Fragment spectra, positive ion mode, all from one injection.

{"spectrum_id": "F1", "z": "1+", "precursor": 209.1529, "data": [[57.0340, 3, "C3H5O+"], [57.0704, 5, "C4H9+"], [71.0496, 3, "C4H7O+"], [81.0698, 3, "C6H9+"], [84.9599, 3], [85.0653, 4, "C5H9O+"], [93.0699, 7, "C7H9+"], [95.0856, 3, "C7H11+"], [105.0700, 3, "C8H9+"], [107.0852, 9, "C8H11+"], [109.0647, 3, "C7H9O+"], [117.9594, 3], [119.0854, 7, "C9H11+ loss of C4H10O2"], [121.1013, 3, "C9H13+ loss of C4H8O2"], [133.1006, 15, "C10H13+ loss of C3H8O2"], [135.1166, 7, "C10H15+ loss of C3H6O2"], [149.1318, 13, "C11H17+ loss of C2H4O2"], [151.1109, 9, "C10H15O+ loss of C3H6O"], [163.1476, 9, "C12H19+ loss of CH2O2"], [173.1320, 5, "C13H17+ loss of 2 H2O"], [191.1422, 15, "C13H19O+ loss of H2O"], [209.1529, 100, "C13H21O2+ precursor"]]}
ID: Composition C13H21O2+; not identified further. RT 16.1 min.

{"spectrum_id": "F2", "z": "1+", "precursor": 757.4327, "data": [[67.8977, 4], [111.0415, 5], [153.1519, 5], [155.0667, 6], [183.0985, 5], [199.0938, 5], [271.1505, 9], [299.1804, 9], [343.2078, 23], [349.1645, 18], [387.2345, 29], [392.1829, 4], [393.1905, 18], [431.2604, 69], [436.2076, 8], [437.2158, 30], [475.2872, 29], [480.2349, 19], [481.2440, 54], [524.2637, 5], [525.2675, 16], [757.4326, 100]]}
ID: Unknown. RT 15.7 min.

{"spectrum_id": "F3", "z": "1+", "precursor": 215.1632, "data": [[67.0546, 6, "C5H7+"], [69.0702, 25, "C5H9+"], [71.0494, 10, "C4H7O+"], [81.0701, 40, "C6H9+"], [83.0857, 42, "C6H11+"], [85.0649, 6, "C5H9O+"], [87.0803, 10, "C5H11O+"], [93.0698, 9, "C7H9+"], [95.0856, 100, "C7H11+"], [97.0648, 7, "C6H9O+"], [97.1011, 8, "C7H13+"], [105.0695, 7, "C8H9+"], [109.1011, 34, "C8H13+"], [111.1164, 7, "C8H15+"], [119.0853, 6, "C9H11+ loss of C3H12O3"], [121.1008, 28, "C9H13+ loss of C3H10O3"], [133.1004, 9, "C10H13+ loss of C2H10O3"], [151.1476, 55, "C11H19+ loss of CH2O2 + H2O"], [161.1320, 37, "C12H17+ loss of 3 H2O"], [169.1582, 10, "C11H21O+ loss of CH2O2"], [197.1524, 6], [215.1630, 71, "C12H23O3+ precursor"]]}
ID: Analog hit: Dodecanedioic acid | O=C(O)CCCCCCCCCCC(=O)O | [M+H-H2O]+ | delta +2.0157 | +H2. (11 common, 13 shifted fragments) That gives C12H23O3+. Probably two more hydrogens (a reduced form); the site is not known. Treat the relationship as a lead only. RT 15.6 min.

{"spectrum_id": "F4", "z": "1+", "precursor": 209.1528, "data": [[57.0703, 4, "C4H9+"], [81.0700, 5, "C6H9+"], [93.0701, 19, "C7H9+"], [95.0855, 11, "C7H11+"], [107.0856, 17, "C8H11+"], [109.0644, 9, "C7H9O+"], [109.1009, 4, "C8H13+"], [117.9589, 9], [121.0647, 4, "C8H9O+ loss of C5H12O"], [121.1006, 4, "C9H13+ loss of C4H8O2"], [133.1007, 5, "C10H13+ loss of C3H8O2"], [135.0798, 10, "C9H11O+ loss of C4H10O"], [135.1161, 5, "C10H15+ loss of C3H6O2"], [147.1166, 5, "C11H15+ loss of C2H6O2"], [149.0956, 6, "C10H13O+ loss of C3H8O"], [149.1320, 42, "C11H17+ loss of C2H4O2"], [151.1111, 88, "C10H15O+ loss of C3H6O"], [159.0097, 4], [163.1473, 14, "C12H19+ loss of CH2O2"], [173.1318, 12, "C13H17+ loss of 2 H2O"], [191.1425, 48, "C13H19O+ loss of H2O"], [209.1526, 100, "C13H21O2+ precursor"]]}
ID: Composition C13H21O2+; not identified further. RT 15.5 min.

{"spectrum_id": "F5", "z": "1+", "precursor": 334.2725, "data": [[53.0767, 1], [58.0656, 3, "C3H8N+"], [59.0495, 1, "C3H7O+"], [67.9023, 2], [91.0543, 12, "C7H7+"], [99.9356, 1], [146.9838, 1], [180.8170, 1], [242.2103, 16, "C14H28NO2+ loss of C7H8"], [254.7152, 1], [334.2725, 100, "C21H36NO2+ precursor"]]}
ID: Likely formula C21H36NO2 ([M]+, ion C21H36NO2+). Likely class: Benzene and substituted derivatives. RT 14.5 min.
Structure candidates for C21H36NO2 [M]+, most likely first: C[N+](C)(CCCCCCCCCCCC(=O)O)Cc1ccccc1 (in silico), p=0.20 | other, p=0.80

{"spectrum_id": "F6", "z": "1+", "precursor": 245.1737, "data": [[57.0703, 13, "C4H9+"], [67.0547, 7, "C5H7+"], [69.0701, 5, "C5H9+"], [81.0702, 27, "C6H9+"], [83.0857, 31, "C6H11+"], [93.0700, 5, "C7H9+"], [95.0856, 25, "C7H11+"], [97.0648, 10, "C6H9O+"], [97.1011, 19, "C7H13+"], [107.0855, 23, "C8H11+"], [111.0804, 13, "C7H11O+"], [115.0391, 5], [115.0746, 5, "C6H11O2+"], [121.1013, 5, "C9H13+"], [123.1165, 12, "C9H15+"], [125.0957, 18, "C8H13O+"], [129.0908, 5, "C7H13O2+"], [163.1475, 100, "C12H19+ loss of CH6O4"], [173.1320, 33, "C13H17+ loss of H8O4"], [181.1579, 49, "C12H21O+ loss of CH2O2 + H2O"], [227.1622, 5], [245.1732, 29, "C13H25O4+ precursor"]]}
ID: Putatively Brassylic acid (C13H24O4, [M+H]+): O=C(O)CCCCCCCCCCCC(=O)O In shorthand, FA 13:1;O2. Chain isomers are possible. RT 16.0 min.

{"spectrum_id": "F7", "z": "1+", "precursor": 213.1477, "data": [[55.0549, 19, "C4H7+"], [57.0704, 9, "C4H9+"], [67.0548, 21, "C5H7+"], [69.0703, 64, "C5H9+"], [81.0702, 39, "C6H9+"], [83.0857, 79, "C6H11+"], [85.0649, 22, "C5H9O+"], [93.0699, 46, "C7H9+"], [95.0858, 30, "C7H11+"], [97.0650, 32, "C6H9O+"], [97.1013, 9, "C7H13+"], [107.0853, 32, "C8H11+"], [109.1010, 25, "C8H13+"], [111.0803, 30, "C7H11O+"], [121.1007, 37, "C9H13+ loss of C3H8O3"], [135.1164, 21, "C10H15+ loss of C2H6O3"], [149.1317, 100, "C11H17+ loss of CH2O2 + H2O"], [159.1162, 10, "C12H15+ loss of 3 H2O"], [167.1421, 35, "C11H19O+ loss of CH2O2"], [177.1279, 9, "C12H17O+ loss of 2 H2O"], [195.1375, 63, "C12H19O2+ loss of H2O"], [213.1455, 10]]}
ID: Level 2: Dodecanedioic acid | C12H22O4 | [M+H-H2O]+ | O=C(O)CCCCCCCCCCC(=O)O Lipid shorthand: FA 12:1;O2. Chain isomers are possible. RT 15.0 min.

{"spectrum_id": "F8", "z": "1+", "precursor": 317.1941, "data": [[55.0548, 10, "C4H7+"], [67.9101, 6], [69.0701, 11, "C5H9+"], [83.0492, 3], [97.0649, 5, "C6H9O+"], [101.0598, 50, "C5H9O2+"], [109.1011, 3], [111.0440, 100, "C6H7O2+"], [129.0542, 71, "C6H9O3+"], [135.1163, 35, "C10H15+"], [147.0645, 19, "C6H11O4+"], [153.1267, 56, "C10H17O+"], [171.1375, 18, "C10H19O2+"], [281.1739, 6, "C16H25O4+ loss of 2 H2O"]]}
ID: Likely formula C16H28O6 ([M+H]+, ion C16H29O6+). RT 15.8 min.

{"spectrum_id": "F9", "z": "1+", "precursor": 284.9597, "data": [[63.0000, 100], [98.9841, 61], [124.9994, 64], [160.9757, 94], [186.9909, 3], [222.9677, 68, "C4H10Cl2O4P+ loss of C2H3Cl"], [284.9597, 14, "C6H13Cl3O4P+ precursor"]]}
ID: Neutral formula C6H12Cl3O4P ([M+H]+); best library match Tris(2-chloroethyl) phosphate, SMILES O=P(OCCCl)(OCCCl)OCCCl. Compound class: Organic phosphoric acids and derivatives. RT 14.6 min.

{"spectrum_id": "F10", "z": "1+", "precursor": 406.2783, "data": [[67.9068, 8], [74.0969, 6, "C4H12N+"], [84.0446, 18, "C4H6NO+"], [91.0543, 6, "C7H7+"], [96.0444, 6, "C5H6NO+"], [126.0547, 43, "C6H8NO2+"], [144.0650, 100, "C6H10NO3+"], [212.1177, 38], [292.2276, 9, "C18H30NO2+"], [304.2264, 5, "C19H30NO2+"], [318.2792, 25], [322.2372, 37, "C19H32NO3+ loss of CH8O4"], [338.1238, 4], [352.2468, 5, "C20H34NO4+ loss of 3 H2O"]]}
ID: Likely formula C20H39NO7 ([M+H]+, ion C20H40NO7+). RT 16.1 min.
Structure candidates for C20H39NO7 [M+H]+, most likely first: CCCCCCCCCCCC(O)CC(=O)NC(C=O)C(O)C(O)C(O)CO, p=0.15 | CCCCCCCCCCCC(O)CC(=O)NC1C(O)OC(CO)C(O)C1O (in silico), p=0.06 | CCCCCCCCCCCCC(O)C(=O)NC(C=O)C(O)C(O)C(O)CO, p=0.04 | other, p=0.75

{"spectrum_id": "F11", "z": "1+", "precursor": 231.1581, "data": [[57.0704, 5, "C4H9+"], [67.0547, 7, "C5H7+"], [69.0703, 15, "C5H9+"], [71.0861, 5, "C5H11+"], [81.0701, 21, "C6H9+"], [83.0496, 5, "C5H7O+"], [83.0858, 26, "C6H11+"], [93.0699, 15, "C7H9+"], [95.0858, 14, "C7H11+"], [97.0649, 20, "C6H9O+"], [107.0853, 12, "C8H11+"], [109.1012, 7, "C8H13+"], [111.0804, 17, "C7H11O+"], [115.0751, 7, "C6H11O2+"], [121.1011, 4, "C9H13+"], [125.0961, 5, "C8H13O+"], [149.1319, 100, "C11H17+ loss of CH6O4"], [159.1166, 17, "C12H15+ loss of H8O4"], [167.1423, 63, "C11H19O+ loss of CH2O2 + H2O"], [177.1275, 6, "C12H17O+ loss of 3 H2O"], [195.1376, 6, "C12H19O2+ loss of 2 H2O"], [231.1579, 46, "C12H23O4+ precursor"]]}
ID: Likely formula C12H22O4 ([M+H]+, ion C12H23O4+). RT 15.0 min.
Structure candidates for C12H22O4 [M+H]+, most likely first: Dodecanedioic acid, O=C(O)CCCCCCCCCCC(=O)O, p=0.39 | other, p=0.61

{"spectrum_id": "F12", "z": "1+", "precursor": 254.2103, "data": [[57.0703, 9, "C4H9+"], [67.9038, 9], [69.0703, 21, "C5H9+"], [81.0701, 23, "C6H9+"], [83.0858, 19, "C6H11+"], [85.1016, 11, "C6H13+"], [95.0857, 38, "C7H11+"], [97.1011, 9, "C7H13+"], [109.1010, 30, "C8H13+"], [111.0802, 10, "C7H11O+"], [111.1171, 8, "C8H15+"], [121.1009, 9, "C9H13+"], [124.1119, 8, "C8H14N+"], [135.1162, 27, "C10H15+"], [138.1270, 21, "C9H16N+"], [152.1429, 27, "C10H18N+"], [166.1590, 18, "C11H20N+ loss of C4H8O2"], [191.1782, 34, "C14H23+ loss of CH5NO2"], [208.2056, 63, "C14H26N+ loss of CH2O2"], [218.1898, 9, "C15H24N+ loss of 2 H2O"], [226.2154, 11, "C14H28NO+ loss of CO"], [254.2105, 100, "C15H28NO2+ precursor"]]}
ID: Composition C15H28NO2+; not identified further. RT 16.1 min.

{"spectrum_id": "F13", "z": "1+", "precursor": 265.1456, "data": [[57.0705, 23, "C4H9+"], [71.0859, 25, "C5H11+"], [135.0106, 100, "C4H7O3S+"], [153.0210, 88, "C4H9O4S+"]]}
ID: Likely formula C12H24O4S ([M+H]+, ion C12H25O4S+). RT 15.5 min.

{"spectrum_id": "F14", "z": "1+", "precursor": 223.1683, "data": [[81.0700, 18, "C6H9+"], [85.0651, 7, "C5H9O+"], [93.0699, 7, "C7H9+"], [95.0854, 17, "C7H11+"], [107.0855, 18, "C8H11+"], [109.1012, 6, "C8H13+"], [121.1008, 14, "C9H13+"], [123.0799, 13, "C8H11O+"], [123.1168, 6, "C9H15+"], [135.1157, 11], [145.1003, 7, "C11H13+ loss of C3H10O2"], [147.1162, 35, "C11H15+ loss of C3H8O2"], [149.0230, 24], [149.0952, 6, "C10H13O+ loss of C4H10O"], [161.1317, 13, "C12H17+ loss of C2H6O2"], [163.1475, 46, "C12H19+ loss of C2H4O2"], [165.1269, 8, "C11H17O+ loss of C3H6O"], [167.1059, 5, "C10H15O2+ loss of C4H8"], [177.1630, 15, "C13H21+ loss of CH2O2"], [187.1479, 24, "C14H19+ loss of 2 H2O"], [205.1576, 56, "C14H21O+ loss of H2O"], [223.1682, 100, "C14H23O2+ precursor"]]}
ID: Composition C14H23O2+; not identified further. RT 16.4 min.

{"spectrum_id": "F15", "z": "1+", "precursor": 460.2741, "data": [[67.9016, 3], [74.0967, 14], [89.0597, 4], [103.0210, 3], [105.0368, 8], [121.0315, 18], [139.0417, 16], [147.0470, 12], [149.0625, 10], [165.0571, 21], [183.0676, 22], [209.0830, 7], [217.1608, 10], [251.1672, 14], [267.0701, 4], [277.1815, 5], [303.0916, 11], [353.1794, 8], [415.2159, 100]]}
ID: No confident match or formula. RT 14.2 min.

{"spectrum_id": "F16", "z": "1+", "precursor": 405.2943, "data": [[75.8876, 3], [83.9138, 3], [84.0447, 20, "C4H6NO+"], [93.9888, 4], [96.0444, 100, "C5H6NO+"], [112.0207, 3], [113.0709, 29, "C5H9N2O+"], [126.0546, 32, "C6H8NO2+"], [137.0704, 15, "C7H9N2O+"], [144.0648, 22, "C6H10NO3+"], [209.1895, 4], [226.2159, 20, "C14H28NO+"], [244.2256, 7], [321.2519, 8], [322.2376, 7, "C19H32NO3+ loss of CH9NO3"], [339.2630, 40, "C19H35N2O3+ loss of CH6O3"], [390.8960, 3]]}
ID: Likely formula C20H40N2O6 ([M+H]+, ion C20H41N2O6+). RT 14.9 min.

{"spectrum_id": "F17", "z": "1+", "precursor": 419.3096, "data": [[84.0446, 28, "C4H6NO+"], [95.0604, 3], [96.0444, 100, "C5H6NO+"], [98.0600, 5, "C5H8NO+"], [113.0707, 22, "C5H9N2O+"], [120.0652, 6, "C4H10NO3+"], [126.0545, 32, "C6H8NO2+"], [137.0703, 10, "C7H9N2O+"], [144.0649, 35, "C6H10NO3+"], [205.1942, 3], [223.2044, 3], [240.2311, 20, "C15H30NO+"], [258.2413, 10], [335.2675, 8], [336.2520, 11, "C20H34NO3+ loss of CH9NO3"], [353.2783, 63, "C20H37N2O3+ loss of CH6O3"], [383.2880, 4], [401.2986, 3]]}
ID: Ion formula probably C21H43N2O6+. RT 15.6 min.

{"spectrum_id": "F18", "z": "1+", "precursor": 272.2211, "data": [[67.9044, 6], [95.0855, 6, "C7H11+"], [109.1012, 6, "C8H13+"], [135.1158, 4, "C10H15+"], [152.1428, 4], [191.1788, 13, "C14H23+ loss of CH7NO3"], [208.2051, 23, "C14H26N+ loss of CH2O2 + H2O"], [209.1902, 6, "C14H25O+ loss of CH5NO2"], [226.2155, 12, "C14H28NO+ loss of CH2O2"], [236.1998, 6, "C15H26NO+ loss of 2 H2O"], [254.2105, 100, "C15H28NO2+ loss of H2O"], [255.1963, 4]]}
ID: Likely formula C15H29NO3 ([M+H]+, ion C15H30NO3+). RT 16.1 min.
Structure candidates for C15H29NO3 [M+H]+, most likely first: 15-amino-15-oxopentadecanoic acid, NC(=O)CCCCCCCCCCCCCC(=O)O (in silico), p=0.16 | other, p=0.84

{"spectrum_id": "F19", "z": "1+", "precursor": 227.1631, "data": [[67.0545, 9, "C5H7+"], [81.0701, 24, "C6H9+"], [85.0649, 5, "C5H9O+"], [93.0698, 5, "C7H9+"], [95.0854, 12, "C7H11+"], [97.0647, 10, "C6H9O+"], [100.1118, 8], [107.0855, 17, "C8H11+"], [109.1008, 7, "C8H13+"], [111.0802, 14, "C7H11O+"], [121.1008, 8, "C9H13+"], [125.0956, 24, "C8H13O+"], [127.0751, 5, "C7H11O2+"], [131.0849, 14, "C10H11+ loss of C3H12O3"], [133.1006, 72, "C10H13+ loss of C3H10O3"], [149.1320, 24, "C11H17+ loss of C2H6O3"], [151.1105, 7], [163.1475, 20, "C12H19+ loss of CH2O2 + H2O"], [167.1424, 9, "C11H19O+ loss of C2H4O2"], [173.1317, 87, "C13H17+ loss of 3 H2O"], [191.1421, 44, "C13H19O+ loss of 2 H2O"], [209.1526, 100, "C13H21O2+ loss of H2O"]]}
ID: Composition C13H23O3+; not identified further. RT 15.6 min.

{"spectrum_id": "F20", "z": "1+", "precursor": 237.1475, "data": [[57.0702, 4], [59.0495, 7, "C3H7O+"], [109.0646, 10, "C7H9O+"], [137.0959, 4, "C9H13O+"], [163.0745, 9, "C10H11O2+ loss of C4H10O"], [191.1422, 100, "C13H19O+ loss of CH2O2"], [193.1581, 15, "C13H21O+ loss of CO2"], [201.1262, 8], [219.1371, 41, "C14H19O2+ loss of H2O"], [237.1476, 17, "C14H21O3+ precursor"]]}
ID: Likely formula C14H20O3 ([M+H]+, ion C14H21O3+). RT 16.3 min.

{"spectrum_id": "F21", "z": "1+", "precursor": 348.2880, "data": [[58.0657, 3, "C3H8N+"], [61.9280, 1], [67.9037, 1], [91.0542, 14, "C7H7+"], [194.8360, 1], [211.2572, 1], [256.2261, 15, "C15H30NO2+ loss of C7H8"], [304.1452, 1], [348.2881, 100, "C22H38NO2+ precursor"]]}
ID: Likely formula C22H38NO2 ([M]+, ion C22H38NO2+). Likely class: Benzene and substituted derivatives. RT 15.2 min.
Structure candidates for C22H38NO2 [M]+, most likely first: C[N+](C)(CCCCCCCCCCCCC(=O)O)Cc1ccccc1 (in silico), p=0.16 | Benzyl-(1-methoxycarbonyl-undecyl)-dimethyl-ammonium, CCCCCCCCCCC(C(=O)OC)[N+](C)(C)Cc1ccccc1, p=0.07 | other, p=0.77

{"spectrum_id": "F22", "z": "1+", "precursor": 201.1477, "data": [[55.0547, 7, "C4H7+"], [67.0547, 9, "C5H7+"], [69.0702, 6, "C5H9+"], [71.0495, 14, "C4H7O+"], [73.0652, 13, "C4H9O+"], [81.0701, 68, "C6H9+"], [83.0858, 38, "C6H11+"], [85.0652, 6, "C5H9O+"], [91.0544, 7, "C7H7+"], [95.0856, 61, "C7H11+"], [97.1012, 21, "C7H13+"], [105.0697, 13, "C8H9+ loss of C3H12O3"], [107.0854, 26, "C8H11+ loss of C3H10O3"], [121.1008, 10, "C9H13+ loss of C2H8O3"], [137.1320, 100, "C10H17+ loss of CH2O2 + H2O"], [147.1163, 59, "C11H15+ loss of 3 H2O"], [155.1424, 13, "C10H19O+ loss of CH2O2"], [155.9739, 6], [165.1267, 10, "C11H17O+ loss of 2 H2O"], [177.9563, 6], [183.1373, 9, "C11H19O2+ loss of H2O"], [201.1477, 85, "C11H21O3+ precursor"]]}
ID: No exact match. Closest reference: Brassylic acid, O=C(O)CCCCCCCCCCCC(=O)O ([M+H-H2O]+ 227.1642), shifted by -26.0157 (-C2H2). (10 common, 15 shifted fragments) That gives C11H21O3+. The link is tentative. RT 14.4 min.

{"spectrum_id": "F23", "z": "1+", "precursor": 307.0944, "data": [[121.0281, 100, "C7H5O2+"], [213.0536, 36, "C13H9O3+ loss of C6H6O"], [307.0952, 87, "C19H15O4+ precursor"]]}
ID: Likely formula C19H14O4 ([M+H]+, ion C19H15O4+). RT 15.6 min.
Structure candidates for C19H14O4 [M+H]+, most likely first: O=C(c1ccc(O)cc1)c1ccc(O)cc1-c1ccc(O)cc1, p=0.15 | [4-(4-hydroxyphenoxy)phenyl]-(4-hydroxyphenyl)methanone, O=C(c1ccc(O)cc1)c1ccc(Oc2ccc(O)cc2)cc1, p=0.04 | other, p=0.81

{"spectrum_id": "F24", "z": "1+", "precursor": 258.2050, "data": [[67.8988, 5], [67.9021, 7], [95.0853, 9, "C7H11+"], [138.1270, 4], [177.1635, 19, "C13H21+ loss of CH7NO3"], [194.1891, 27], [195.1744, 5, "C13H23O+ loss of CH5NO2"], [222.1844, 7, "C14H24NO+ loss of 2 H2O"], [240.1946, 100, "C14H26NO2+ loss of H2O"], [241.1798, 4, "C14H25O3+ loss of NH3"]]}
ID: Likely formula C14H27NO3 ([M+H]+, ion C14H28NO3+). Likely class: Fatty Acyls. RT 15.2 min.
Structure candidates for C14H27NO3 [M+H]+, most likely first: 14-amino-14-oxotetradecanoic acid, NC(=O)CCCCCCCCCCCCC(=O)O (in silico), p=0.12 | 14-amino-7-oxotetradecanoic acid, NCCCCCCCC(=O)CCCCCC(=O)O, p=0.06 | other, p=0.82

{"spectrum_id": "F25", "z": "1+", "precursor": 228.1948, "data": [[67.0546, 20, "C5H7+"], [69.0702, 18, "C5H9+"], [81.0700, 39, "C6H9+"], [83.0857, 49, "C6H11+"], [93.0702, 11, "C7H9+"], [95.0855, 100, "C7H11+"], [97.1012, 34, "C7H13+"], [109.1010, 77, "C8H13+"], [111.0803, 15, "C7H11O+"], [119.0850, 20, "C9H11+"], [123.1165, 12, "C9H15+"], [128.9504, 14], [133.1006, 22, "C10H13+ loss of C3H13NO2"], [147.1162, 12, "C11H15+ loss of C2H11NO2"], [149.1322, 11, "C11H17+ loss of C2H9NO2"], [151.1472, 18, "C11H19+ loss of C2H7NO2"], [163.9396, 33], [175.1474, 89, "C13H19+ loss of 2 H2O + NH3"], [181.9502, 19], [193.1579, 28, "C13H21O+ loss of H2O + NH3"], [211.1689, 9, "C13H23O2+ loss of NH3"], [228.1947, 11, "C13H26NO2+ precursor"]]}
ID: Composition C13H26NO2+; not identified further. Likely class: Fatty Acyls. RT 15.4 min.

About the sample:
Organism or sample type: Polaribacter dokdonensis
Instrument: Q Exactive Plus
Preparation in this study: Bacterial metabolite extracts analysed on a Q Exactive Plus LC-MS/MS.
Material: bacterial metabolite extract
Setting: Wadden Sea isolate
Study: microbeMASST submission MPI Bremen
Tags: Bacteria, Metabolite extract
